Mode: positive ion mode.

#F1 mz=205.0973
188.070 15 C11H10NO2+
170.060 18 C11H8NO+
159.092 14 C10H11N2+ tryptophan immonium
146.060 100 C9H8NO+
144.080 46 C10H10N+
143.072 51 C10H9N+•
142.064 25 C10H8N+
132.081 32 C9H10N+ (piece *Cc1c[nH]c2ccccc12)
130.065 19 C9H8N+ indolylmethyl (quinolinium)
119.069 6
118.064 90 C8H8N+ (piece *c1c[nH]c2ccccc12)
117.059 17
115.055 15 C9H7+
91.054 8 C7H7+
Assignment: C11H12N2O2, seen as [M+H]+. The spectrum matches Tryptophan, NC(Cc1c[nH]c2ccccc12)C(=O)O (MSI level 2). Belongs to Organoheterocyclic compounds / Indoles and derivatives. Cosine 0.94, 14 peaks. It comes off at 43 s.

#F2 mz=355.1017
164.042 11
163.039 100 C9H7O3+
162.994 3
146.029 4
145.029 10
135.046 12
117.032 3
Assignment: [M+H]+ of Chlorogenic Acid (C16H18O9); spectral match. O=C(C=Cc1ccc(O)c(O)c1)OC1CC(O)(C(=O)O)CC(O)C1O Alternative with the same formula: Cryptochlorogenic acid (O=C(C=Cc1ccc(O)c(O)c1)OC1C(O)CC(O)(C(=O)O)CC1O). Belongs to Organooxygen compounds. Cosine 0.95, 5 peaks. It comes off at 86 s.

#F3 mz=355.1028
164.043 10
163.039 100 C9H7O3+
145.028 14 C9H5O2+
135.044 15 C8H7O2+
117.033 4 C8H5O+
Assignment: Level 2: Chlorogenic Acid | C16H18O9 | [M+H]+ | O=C(C=Cc1ccc(O)c(O)c1)OC1CC(O)(C(=O)O)CC(O)C1O The spectrum does not separate it from Cryptochlorogenic acid (O=C(C=Cc1ccc(O)c(O)c1)OC1C(O)CC(O)(C(=O)O)CC1O). Class: Organooxygen compounds. It comes off at 91 s.

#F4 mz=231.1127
188.072 7
172.076 6
169.087 9
168.080 26 C12H10N+
167.073 8
159.099 9
158.097 100 C11H12N+
157.089 8
156.080 16 C11H10N+
154.061 8
146.060 5 C9H8NO+
144.082 7
143.073 33 C10H9N+•
130.065 15 C9H8N+ indolylmethyl (quinolinium)
Assignment: C13H14N2O2, seen as [M+H]+. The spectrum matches Tetrahydroharman-3-carboxylic acid, CC1NC(C(=O)O)Cc2c1[nH]c1ccccc21 (MSI level 2). Class: Harmala alkaloids. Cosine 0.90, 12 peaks. It comes off at 102 s.

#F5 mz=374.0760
273.030 8 C11H8F3N2OS+
255.017 5
215.049 4
213.073 14
164.041 11
163.038 100
145.029 13
135.044 17
129.059 5
117.035 6 C5H6FO2+
86.094 4
Assignment: Formula C15H14F3N3O3S ([M+H]+), rings plus double bonds: 9. No structure assigned. It comes off at 96 s.

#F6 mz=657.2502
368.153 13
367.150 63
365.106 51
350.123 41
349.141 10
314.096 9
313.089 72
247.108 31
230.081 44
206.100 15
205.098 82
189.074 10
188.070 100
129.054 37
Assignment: Not annotated. It comes off at 37 s.

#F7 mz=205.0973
188.071 23 C11H10NO2+
170.060 19 C11H8NO+
160.076 8
159.091 18 C10H11N2+ tryptophan immonium
155.061 8
146.060 100 C9H8NO+
144.081 48 C10H10N+
143.072 43 C10H9N+•
142.066 26
132.080 43 C9H10N+ (piece *Cc1c[nH]c2ccccc12)
130.064 19 C9H8N+ indolylmethyl (quinolinium)
118.065 100 C8H8N+ (piece *c1c[nH]c2ccccc12)
117.061 10
115.054 19 C9H7+
Assignment: [M+H]+ of Tryptophan (C11H12N2O2); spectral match. NC(Cc1c[nH]c2ccccc12)C(=O)O. Compound class: Indoles and derivatives. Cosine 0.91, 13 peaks. It comes off at 42 s.

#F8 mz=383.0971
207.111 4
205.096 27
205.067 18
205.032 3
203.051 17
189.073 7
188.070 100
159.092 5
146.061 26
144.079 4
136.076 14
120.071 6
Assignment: Unknown. It comes off at 52 s.

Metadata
Source given for the study: food metagenome
MS platform: maXis
Setting: liquid
Method: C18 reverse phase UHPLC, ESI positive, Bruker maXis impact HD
Extract: ethanol-water (9:1)
Material: beverage
Food category: beverage_nonalcoholic
Data set: GFOP - Food - Beverage - Data set 1
MassIVE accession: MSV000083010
